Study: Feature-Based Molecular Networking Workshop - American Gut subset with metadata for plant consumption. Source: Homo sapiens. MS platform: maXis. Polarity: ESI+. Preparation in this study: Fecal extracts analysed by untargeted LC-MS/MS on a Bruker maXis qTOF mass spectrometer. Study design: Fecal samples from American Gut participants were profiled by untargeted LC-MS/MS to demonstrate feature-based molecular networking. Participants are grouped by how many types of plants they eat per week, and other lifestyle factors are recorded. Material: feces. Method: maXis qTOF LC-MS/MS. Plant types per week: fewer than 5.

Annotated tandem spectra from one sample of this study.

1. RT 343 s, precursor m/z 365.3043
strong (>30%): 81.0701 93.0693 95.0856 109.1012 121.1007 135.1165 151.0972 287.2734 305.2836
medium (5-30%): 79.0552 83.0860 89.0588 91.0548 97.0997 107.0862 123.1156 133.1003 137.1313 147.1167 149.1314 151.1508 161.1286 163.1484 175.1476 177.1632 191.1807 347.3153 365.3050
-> The ion is C23H41O3+. Estimated probability 1.00.
Fragment ions: m/z 365.3050 precursor; m/z 305.2836 C21H37O+ (C2H4O2 lost); m/z 287.2734 C21H35+ (C2H6O3 lost); m/z 177.1632 C13H21+; m/z 175.1476 C13H19+; m/z 163.1484 C12H19+; m/z 147.1167 C11H15+; m/z 135.1165 C10H15+; m/z 133.1003 C10H13+; m/z 121.1007 C9H13+; m/z 109.1012 C8H13+; m/z 107.0862 C8H11+; m/z 95.0856 C7H11+; m/z 93.0693 C7H9+; m/z 91.0548 C7H7+; m/z 83.0860 C6H11+; m/z 81.0701 C6H9+; m/z 79.0552 C6H7+

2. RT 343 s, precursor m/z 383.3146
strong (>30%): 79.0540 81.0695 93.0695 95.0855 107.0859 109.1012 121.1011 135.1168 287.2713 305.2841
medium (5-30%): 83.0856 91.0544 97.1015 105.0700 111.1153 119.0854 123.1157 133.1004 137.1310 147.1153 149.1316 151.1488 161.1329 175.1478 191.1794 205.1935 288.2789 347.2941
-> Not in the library, but it fragments like Avocadene 2-acetate (C=CCCCCCCCCCCCC(O)CC(CO)OC(C)=O) offset by +54.0470 = +C4H6. Ion C23H43O4+, neutral C23H42O4. The link is tentative.
Fragment ions: m/z 305.2841 C21H37O+ (C2H6O3 lost); m/z 191.1794 C14H23+; m/z 175.1478 C13H19+; m/z 161.1329 C12H17+; m/z 151.1488 C11H19+; m/z 149.1316 C11H17+; m/z 135.1168 C10H15+; m/z 133.1004 C10H13+; m/z 121.1011 C9H13+; m/z 109.1012 C8H13+; m/z 107.0859 C8H11+; m/z 105.0700 C8H9+; m/z 97.1015 C7H13+; m/z 95.0855 C7H11+; m/z 93.0695 C7H9+; m/z 91.0544 C7H7+; m/z 83.0856 C6H11+; m/z 81.0695 C6H9+; m/z 79.0540 C6H7+

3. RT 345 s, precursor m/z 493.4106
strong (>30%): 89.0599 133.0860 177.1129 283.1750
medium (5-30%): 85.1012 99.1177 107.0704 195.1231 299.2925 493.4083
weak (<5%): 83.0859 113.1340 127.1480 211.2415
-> Likely formula C27H56O7 ([M+H]+, ion C27H57O7+). Class: Organooxygen compounds. Estimated probability 0.97.
Fragment ions: m/z 493.4083 precursor; m/z 283.1750 C12H27O7+; m/z 211.2415 C15H31+; m/z 195.1231 C8H19O5+; m/z 127.1480 C9H19+; m/z 107.0704 C4H11O3+; m/z 99.1177 C7H15+; m/z 85.1012 C6H13+; m/z 83.0859 C6H11+
Ranked candidates for C27H56O7 [M+H]+: CCCCCCCCCCCCCCCOCCOCCOCCOCCOCCOCCO: 0.30; not listed: 0.70
